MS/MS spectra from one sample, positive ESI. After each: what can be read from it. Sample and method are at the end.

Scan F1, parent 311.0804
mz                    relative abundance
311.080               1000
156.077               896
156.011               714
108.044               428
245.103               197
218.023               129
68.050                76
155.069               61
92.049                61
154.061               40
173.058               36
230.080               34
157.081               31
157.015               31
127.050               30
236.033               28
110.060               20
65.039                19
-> [M+H]+, C12H14N4O4S, COc1cc(NS(=O)(=O)c2ccc(N)cc2)nc(OC)n1, Sulfadimethoxine [level 2] The spectrum does not separate it from Sulfadoxine (COc1ncnc(NS(=O)(=O)c2ccc(N)cc2)c1OC). RT = 3.6 min.
Fragment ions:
  311.080 precursor
  245.103 C12H13N4O2+
  218.023 C6H8N3O4S+
  156.077 C6H10N3O2+
  156.011 C6H6NO2S+
  154.061 C6H8N3O2+
  127.050 C5H7N2O2+
  110.060 C6H8NO+
  108.044 C6H6NO+
  92.049 C6H6N+
  65.039 C5H5+

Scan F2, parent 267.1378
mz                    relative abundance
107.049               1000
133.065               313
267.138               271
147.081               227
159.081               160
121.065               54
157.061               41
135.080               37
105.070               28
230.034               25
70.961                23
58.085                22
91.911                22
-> Ion formula C18H19O2+; adduct and structure open. RT = 3.7 min.
Fragment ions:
  267.138 precursor
  159.081 C11H11O+
  147.081 C10H11O+
  133.065 C9H9O+
  121.065 C8H9O+
  107.049 C7H7O+

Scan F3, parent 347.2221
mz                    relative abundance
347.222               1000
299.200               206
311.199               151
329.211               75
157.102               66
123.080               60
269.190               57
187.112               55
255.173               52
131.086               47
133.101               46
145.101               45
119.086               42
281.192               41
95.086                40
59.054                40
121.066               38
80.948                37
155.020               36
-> Ion formula C21H31O4+; adduct and structure open. RT = 3.5 min.
Fragment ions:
  347.222 precursor
  329.211 C21H29O3+
  299.200 C20H27O2+
  269.190 C19H25O+
  255.173 C18H23O+
  187.112 C13H15O+
  157.102 C12H13+
  145.101 C11H13+
  133.101 C10H13+
  131.086 C10H11+
  123.080 C8H11O+
  121.066 C8H9O+
  119.086 C9H11+
  95.086 C7H11+

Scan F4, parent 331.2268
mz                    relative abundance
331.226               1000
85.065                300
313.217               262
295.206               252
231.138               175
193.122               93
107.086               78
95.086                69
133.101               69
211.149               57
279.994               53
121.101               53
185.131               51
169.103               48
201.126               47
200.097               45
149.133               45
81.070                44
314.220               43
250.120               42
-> Ion formula C21H31O3+; adduct and structure open. Likely class: Steroids and steroid derivatives. RT = 3.5 min.
Fragment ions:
  331.226 precursor
  313.217 C21H29O2+
  295.206 C21H27O+
  231.138 C15H19O2+
  193.122 C12H17O2+
  149.133 C11H17+
  133.101 C10H13+
  121.101 C9H13+
  107.086 C8H11+
  95.086 C7H11+
  85.065 C5H9O+
  81.070 C6H9+

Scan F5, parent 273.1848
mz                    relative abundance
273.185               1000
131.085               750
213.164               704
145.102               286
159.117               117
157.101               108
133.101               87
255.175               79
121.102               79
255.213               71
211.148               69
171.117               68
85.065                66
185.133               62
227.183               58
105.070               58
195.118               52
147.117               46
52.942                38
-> Ion formula C18H25O2+; adduct and structure open. RT = 3.7 min.
Fragment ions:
  273.185 precursor
  255.175 C18H23O+
  213.164 C16H21+
  211.148 C16H19+
  185.133 C14H17+
  171.117 C13H15+
  159.117 C12H15+
  157.101 C12H13+
  147.117 C11H15+
  145.102 C11H13+
  133.101 C10H13+
  131.085 C10H11+
  121.102 C9H13+
  105.070 C8H9+
  85.065 C5H9O+

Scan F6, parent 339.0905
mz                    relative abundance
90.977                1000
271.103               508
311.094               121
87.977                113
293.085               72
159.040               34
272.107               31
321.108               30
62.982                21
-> No annotation. RT = 4.0 min

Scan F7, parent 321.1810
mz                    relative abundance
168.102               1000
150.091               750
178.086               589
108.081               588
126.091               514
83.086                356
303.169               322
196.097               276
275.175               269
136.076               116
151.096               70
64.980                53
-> Likely formula C17H24N2O4 ([M+H]+, ion C17H25N2O4+). RT = 3.7 min.
Fragment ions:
  303.169 C17H23N2O3+
  275.175 C16H23N2O2+
  196.097 C10H14NO3+
  178.086 C10H12NO2+
  168.102 C9H14NO2+
  150.091 C9H12NO+
  136.076 C8H10NO+
  126.091 C7H12NO+
  108.081 C7H10N+
  83.086 C6H11+

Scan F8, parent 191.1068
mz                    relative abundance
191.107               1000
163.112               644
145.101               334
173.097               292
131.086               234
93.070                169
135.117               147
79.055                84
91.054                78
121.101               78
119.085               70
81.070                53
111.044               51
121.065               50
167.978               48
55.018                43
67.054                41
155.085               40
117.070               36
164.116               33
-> Ion formula C12H15O2+; adduct and structure open. RT = 3.5 min.
Fragment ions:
  191.107 precursor
  173.097 C12H13O+
  163.112 C11H15O+
  155.085 C12H11+
  145.101 C11H13+
  135.117 C10H15+
  131.086 C10H11+
  121.101 C9H13+
  121.065 C8H9O+
  119.085 C9H11+
  117.070 C9H9+
  111.044 C6H7O2+
  93.070 C7H9+
  91.054 C7H7+
  81.070 C6H9+
  79.055 C6H7+
  67.054 C5H7+
  55.018 C3H3O+

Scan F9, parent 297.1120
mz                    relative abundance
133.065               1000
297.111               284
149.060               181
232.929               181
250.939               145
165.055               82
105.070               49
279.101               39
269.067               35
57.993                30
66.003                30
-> Ion formula C18H17O4+; adduct and structure open. RT = 3.6 min.
Fragment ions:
  297.111 precursor
  165.055 C9H9O3+
  149.060 C9H9O2+
  133.065 C9H9O+
  105.070 C8H9+

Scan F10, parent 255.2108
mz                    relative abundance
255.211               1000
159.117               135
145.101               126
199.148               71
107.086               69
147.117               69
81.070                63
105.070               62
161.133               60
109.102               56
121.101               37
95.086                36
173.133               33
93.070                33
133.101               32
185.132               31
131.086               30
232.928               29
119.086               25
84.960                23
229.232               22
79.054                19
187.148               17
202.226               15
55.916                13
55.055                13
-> Ion formula C19H27+; adduct and structure open. Likely class: Steroids and steroid derivatives. RT = 3.5 min.
Fragment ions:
  255.211 precursor
  199.148 C15H19+
  187.148 C14H19+
  185.132 C14H17+
  173.133 C13H17+
  161.133 C12H17+
  159.117 C12H15+
  147.117 C11H15+
  145.101 C11H13+
  133.101 C10H13+
  131.086 C10H11+
  121.101 C9H13+
  119.086 C9H11+
  109.102 C8H13+
  107.086 C8H11+
  105.070 C8H9+
  95.086 C7H11+
  93.070 C7H9+
  81.070 C6H9+
  79.054 C6H7+
  55.055 C4H7+
Candidates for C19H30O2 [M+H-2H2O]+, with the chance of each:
  CC12C=CCC1C1C(O)CC3CC(O)CCC3(C)C1CC2 10%
  other 90%

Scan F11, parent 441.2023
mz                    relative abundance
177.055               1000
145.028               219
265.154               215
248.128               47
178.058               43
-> Level 2: Diferuloyl putrescine | C24H28N2O6 | [M+H]+ | c1(C=CC(=O)NCCCCNC(=O)C=Cc2ccc(O)c(OC)c2)ccc(O)c(OC)c1. Belongs to Phenols. RT = 3.8 min.
Fragment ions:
  265.154 C14H21N2O3+ (piece *NCCCCNC(=O)C=Cc1ccc(O)c(OC)c1)
  248.128 C14H18NO3+ (piece *CCCCNC(=O)C=Cc1ccc(O)c(OC)c1)
  177.055 C10H9O3+ feruloyl acylium
  145.028 C9H5O2+

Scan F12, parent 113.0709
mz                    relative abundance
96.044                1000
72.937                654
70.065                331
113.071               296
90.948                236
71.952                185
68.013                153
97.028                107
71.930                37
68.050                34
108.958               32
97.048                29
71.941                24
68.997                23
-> Likely formula C5H8N2O ([M+H]+, ion C5H9N2O+). RT = 3.9 min.
Fragment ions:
  113.071 precursor
  96.044 C5H6NO+
  70.065 C4H8N+
  68.013 C3H2NO+

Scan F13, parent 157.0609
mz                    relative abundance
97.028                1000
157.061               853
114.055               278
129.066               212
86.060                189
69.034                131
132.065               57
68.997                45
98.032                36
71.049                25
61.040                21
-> Ion formula C6H9N2O3+; adduct and structure open. Likely class: Diazines. Possibly formed in the source. RT = 3.9 min.
Fragment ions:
  157.061 precursor
  129.066 C5H9N2O2+
  114.055 C5H8NO2+
  97.028 C5H5O2+
  86.060 C4H8NO+
  69.034 C4H5O+
  68.997 C3HO2+

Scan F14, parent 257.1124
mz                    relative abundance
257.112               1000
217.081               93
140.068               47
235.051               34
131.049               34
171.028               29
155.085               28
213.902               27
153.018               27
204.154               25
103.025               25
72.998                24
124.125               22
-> Not annotated. RT = 3.9 min

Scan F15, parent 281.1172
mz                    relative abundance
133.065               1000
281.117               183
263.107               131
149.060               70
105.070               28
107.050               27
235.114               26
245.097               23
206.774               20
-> Ion formula C18H17O3+; adduct and structure open. Likely class: Furanoid lignans. RT = 3.6 min.
Fragment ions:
  281.117 precursor
  263.107 C18H15O2+
  149.060 C9H9O2+
  133.065 C9H9O+
Candidates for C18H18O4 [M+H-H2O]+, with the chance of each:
  Enterolactone, O=C1OCC(Cc2cccc(O)c2)C1Cc1cccc(O)c1 30%
  other 70%

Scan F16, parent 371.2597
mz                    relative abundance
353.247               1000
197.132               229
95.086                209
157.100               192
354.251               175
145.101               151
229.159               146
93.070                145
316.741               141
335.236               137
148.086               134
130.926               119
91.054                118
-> Ion formula C24H35O3+; adduct and structure open. Likely class: Steroids and steroid derivatives. RT = 3.6 min.
Fragment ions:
  353.247 C24H33O2+
  335.236 C24H31O+
  229.159 C16H21O+
  197.132 C15H17+
  145.101 C11H13+
  95.086 C7H11+
  93.070 C7H9+
  91.054 C7H7+

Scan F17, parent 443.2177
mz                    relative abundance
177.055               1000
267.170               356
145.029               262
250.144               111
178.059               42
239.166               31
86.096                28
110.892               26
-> Ion formula C24H31N2O6+; adduct and structure open. Likely class: Cinnamic acids and derivatives. RT = 3.6 min.
Fragment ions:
  267.170 C14H23N2O3+
  250.144 C14H20NO3+
  177.055 C10H9O3+
  145.029 C9H5O2+

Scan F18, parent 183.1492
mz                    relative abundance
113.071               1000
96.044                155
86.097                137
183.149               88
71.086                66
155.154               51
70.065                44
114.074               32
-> Ion formula C10H19N2O+; adduct and structure open. RT = 3.9 min.
Fragment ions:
  183.149 precursor
  155.154 C9H19N2+
  113.071 C5H9N2O+
  96.044 C5H6NO+
  86.097 C5H12N+
  71.086 C5H11+
  70.065 C4H8N+

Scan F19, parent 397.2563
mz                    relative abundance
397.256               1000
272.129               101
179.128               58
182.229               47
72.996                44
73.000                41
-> No annotation. RT = 3.8 min

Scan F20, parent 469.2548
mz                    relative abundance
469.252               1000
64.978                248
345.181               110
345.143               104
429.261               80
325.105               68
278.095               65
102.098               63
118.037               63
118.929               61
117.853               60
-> Unassigned. RT = 4.0 min

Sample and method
Organism: Rattus norvegicus
Mass spectrometer: Q Exactive
Extract: 50% MeOH
Method: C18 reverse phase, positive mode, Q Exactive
Setting: site NY
Material: cecum
Title: CMI - SEED - Cecum Metabolomics
Keywords: rat, cecum, SEED, CMI
